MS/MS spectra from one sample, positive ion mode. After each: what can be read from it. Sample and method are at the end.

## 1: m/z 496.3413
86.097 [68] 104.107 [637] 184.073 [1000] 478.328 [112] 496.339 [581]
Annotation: lysophosphatidylcholine; LPC 16:0; C24H50NO7P; [M+H]+. It comes off at 7.7 min.
Peak assignments: m/z 86.097 C5H12N+ | m/z 104.107 C5H14NO+ | m/z 184.073 C5H15NO4P+ | m/z 478.328 C24H49NO6P+ | m/z 496.339 C24H51NO7P+ precursor

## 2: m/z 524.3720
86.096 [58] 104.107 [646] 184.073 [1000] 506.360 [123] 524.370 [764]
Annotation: lysophosphatidylcholine; LPC 18:0; C26H54NO7P; [M+H]+. It comes off at 7.8 min.
Peak assignments: m/z 86.096 C5H12N+ | m/z 104.107 C5H14NO+ | m/z 184.073 C5H15NO4P+ | m/z 506.360 C26H53NO6P+ | m/z 524.370 C26H55NO7P+ precursor

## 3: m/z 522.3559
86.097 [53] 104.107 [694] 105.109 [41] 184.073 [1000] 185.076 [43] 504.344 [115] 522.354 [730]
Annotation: lysophosphatidylcholine; LPC 18:1; C26H52NO7P; [M+H]+. It comes off at 7.8 min.
Peak assignments: m/z 86.097 C5H12N+ | m/z 104.107 C5H14NO+ | m/z 184.073 C5H15NO4P+ | m/z 504.344 C26H51NO6P+ | m/z 522.354 C26H53NO7P+ precursor

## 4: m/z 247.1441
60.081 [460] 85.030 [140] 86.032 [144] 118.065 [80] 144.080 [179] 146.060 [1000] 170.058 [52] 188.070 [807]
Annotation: Neutral formula C14H18N2O2 ([M+H]+); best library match Hypaphorine, SMILES C[N+](C)(C)C(Cc1c[nH]c2ccccc12)C(=O)[O-]. It comes off at 7.9 min.
Peak assignments: m/z 60.081 C3H10N+ protonated trimethylamine | m/z 118.065 C8H8N+ | m/z 144.080 C10H10N+ | m/z 146.060 C9H8NO+ | m/z 188.070 C11H10NO2+

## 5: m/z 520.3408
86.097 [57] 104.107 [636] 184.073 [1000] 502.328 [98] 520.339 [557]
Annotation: Lipid: LPC 18:2 (C26H50NO7P, [M+H]+). It comes off at 8.0 min.
Peak assignments: m/z 86.097 C5H12N+ | m/z 104.107 C5H14NO+ | m/z 184.073 C5H15NO4P+ | m/z 502.328 C26H49NO6P+ | m/z 520.339 C26H51NO7P+ precursor

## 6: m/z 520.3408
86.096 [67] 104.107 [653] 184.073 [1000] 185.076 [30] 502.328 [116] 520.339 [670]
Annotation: Level 3: LPC 18:2 | C26H50NO7P | [M+H]+. It comes off at 8.0 min.
Peak assignments: m/z 86.096 C5H12N+ | m/z 104.107 C5H14NO+ | m/z 184.073 C5H15NO4P+ | m/z 502.328 C26H49NO6P+ | m/z 520.339 C26H51NO7P+ precursor

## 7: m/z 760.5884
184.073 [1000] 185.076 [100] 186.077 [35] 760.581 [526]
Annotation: Likely formula C42H82NO8P ([M+H]+, ion C42H83NO8P+). It comes off at 8.1 min.
Peak assignments: m/z 184.073 C5H15NO4P+ | m/z 760.581 C42H83NO8P+ precursor

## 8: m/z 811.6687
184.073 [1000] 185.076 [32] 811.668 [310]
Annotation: [M+H]+ of SM 42:3;O2, C47H91N2O6P. It comes off at 8.1 min.
Peak assignments: m/z 184.073 C5H15NO4P+ | m/z 811.668 C47H92N2O6P+ precursor

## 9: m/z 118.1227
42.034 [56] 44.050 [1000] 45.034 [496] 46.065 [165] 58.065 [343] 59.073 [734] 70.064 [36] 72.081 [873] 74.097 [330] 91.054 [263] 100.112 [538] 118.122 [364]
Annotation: [M+H]+ of N,N-Diethylethanolamine (C6H15NO); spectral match. CCN(CC)CCO Regioisomers cannot be ruled out by MS2. It comes off at 8.1 min.
Peak assignments: m/z 44.050 C2H6N+ | m/z 45.034 C2H5O+ | m/z 46.065 C2H8N+ | m/z 58.065 C3H8N+ | m/z 70.064 C4H8N+ | m/z 72.081 C4H10N+ | m/z 74.097 C4H12N+ | m/z 100.112 C6H14N+ | m/z 118.122 C6H16NO+ precursor

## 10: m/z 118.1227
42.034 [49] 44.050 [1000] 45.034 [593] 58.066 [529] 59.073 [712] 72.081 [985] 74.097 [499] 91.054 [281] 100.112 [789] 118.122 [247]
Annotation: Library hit: N,N-Diethylethanolamine; C6H15NO; [M+H]+; CCN(CC)CCO. It comes off at 8.1 min.
Peak assignments: m/z 44.050 C2H6N+ | m/z 45.034 C2H5O+ | m/z 58.066 C3H8N+ | m/z 72.081 C4H10N+ | m/z 74.097 C4H12N+ | m/z 100.112 C6H14N+ | m/z 118.122 C6H16NO+ precursor

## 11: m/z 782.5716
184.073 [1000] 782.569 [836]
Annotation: Likely formula C44H80NO8P ([M+H]+, ion C44H81NO8P+). It comes off at 8.2 min.
Peak assignments: m/z 184.073 C5H15NO4P+ | m/z 782.569 C44H81NO8P+ precursor

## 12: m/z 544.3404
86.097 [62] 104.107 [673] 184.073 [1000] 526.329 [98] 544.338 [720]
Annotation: lysophosphatidylcholine; LPC 20:4; C28H50NO7P; [M+H]+. It comes off at 8.2 min.
Peak assignments: m/z 104.107 C5H14NO+ | m/z 184.073 C5H15NO4P+ | m/z 526.329 C28H49NO6P+ | m/z 544.338 C28H51NO7P+ precursor

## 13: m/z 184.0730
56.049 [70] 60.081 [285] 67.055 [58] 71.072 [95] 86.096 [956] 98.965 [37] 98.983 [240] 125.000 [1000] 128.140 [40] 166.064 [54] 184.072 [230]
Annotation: Composition C5H15NO4P+; not identified further. May be an in-source fragment. It comes off at 8.2 min.
Peak assignments: m/z 56.049 C3H6N+ | m/z 60.081 C3H10N+ | m/z 86.096 C5H12N+ | m/z 98.983 H4O4P+ | m/z 125.000 C2H6O4P+ | m/z 184.072 C5H15NO4P+ precursor

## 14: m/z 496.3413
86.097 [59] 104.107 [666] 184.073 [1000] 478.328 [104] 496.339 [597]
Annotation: lysophosphatidylcholine; LPC 16:0; C24H50NO7P; [M+H]+. It comes off at 8.3 min.
Peak assignments: m/z 86.097 C5H12N+ | m/z 104.107 C5H14NO+ | m/z 184.073 C5H15NO4P+ | m/z 478.328 C24H49NO6P+ | m/z 496.339 C24H51NO7P+ precursor

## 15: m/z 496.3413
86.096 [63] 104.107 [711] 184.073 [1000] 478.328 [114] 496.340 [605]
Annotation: lysophosphatidylcholine; LPC 16:0; C24H50NO7P; [M+H]+. The spectrum gives chain length, not branching or attachment site. It comes off at 8.3 min.
Peak assignments: m/z 86.096 C5H12N+ | m/z 104.107 C5H14NO+ | m/z 184.073 C5H15NO4P+ | m/z 478.328 C24H49NO6P+ | m/z 496.340 C24H51NO7P+ precursor

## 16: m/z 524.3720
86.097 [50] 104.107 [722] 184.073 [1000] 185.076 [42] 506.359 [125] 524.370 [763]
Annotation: lysophosphatidylcholine; LPC 18:0; C26H54NO7P; [M+H]+. The spectrum gives chain length, not branching or attachment site. It comes off at 8.3 min.
Peak assignments: m/z 86.097 C5H12N+ | m/z 104.107 C5H14NO+ | m/z 184.073 C5H15NO4P+ | m/z 506.359 C26H53NO6P+ | m/z 524.370 C26H55NO7P+ precursor

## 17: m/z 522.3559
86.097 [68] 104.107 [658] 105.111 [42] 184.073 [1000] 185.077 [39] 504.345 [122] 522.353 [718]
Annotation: Fragments are those of a lysophosphatidylcholine. Mass fits LPC 18:1, C26H52NO7P, as [M+H]+. It comes off at 8.3 min.
Peak assignments: m/z 86.097 C5H12N+ | m/z 104.107 C5H14NO+ | m/z 184.073 C5H15NO4P+ | m/z 504.345 C26H51NO6P+ | m/z 522.353 C26H53NO7P+ precursor

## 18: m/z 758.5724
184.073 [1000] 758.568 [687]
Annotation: Likely formula C42H80NO8P ([M+H]+, ion C42H81NO8P+). It comes off at 8.3 min.
Peak assignments: m/z 184.073 C5H15NO4P+ | m/z 758.568 C42H81NO8P+ precursor

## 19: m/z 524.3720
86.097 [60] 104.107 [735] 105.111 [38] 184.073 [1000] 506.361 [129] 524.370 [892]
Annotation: lysophosphatidylcholine; LPC 18:0; C26H54NO7P; [M+H]+. It comes off at 8.4 min.
Peak assignments: m/z 86.097 C5H12N+ | m/z 104.107 C5H14NO+ | m/z 184.073 C5H15NO4P+ | m/z 506.361 C26H53NO6P+ | m/z 524.370 C26H55NO7P+ precursor

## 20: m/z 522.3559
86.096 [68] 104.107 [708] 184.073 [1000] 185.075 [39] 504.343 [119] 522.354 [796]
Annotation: Lipid: LPC 18:1 (C26H52NO7P, [M+H]+). The chain is known only by its carbons and double bonds. It comes off at 8.4 min.
Peak assignments: m/z 86.096 C5H12N+ | m/z 104.107 C5H14NO+ | m/z 184.073 C5H15NO4P+ | m/z 504.343 C26H51NO6P+ | m/z 522.354 C26H53NO7P+ precursor

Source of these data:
Organism: Homo sapiens
MS platform: 6545 Q-TOF LC/MS
Run details: dose: 12 uL injection
Data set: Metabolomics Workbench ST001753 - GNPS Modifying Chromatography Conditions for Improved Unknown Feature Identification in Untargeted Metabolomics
Keywords: GNPS
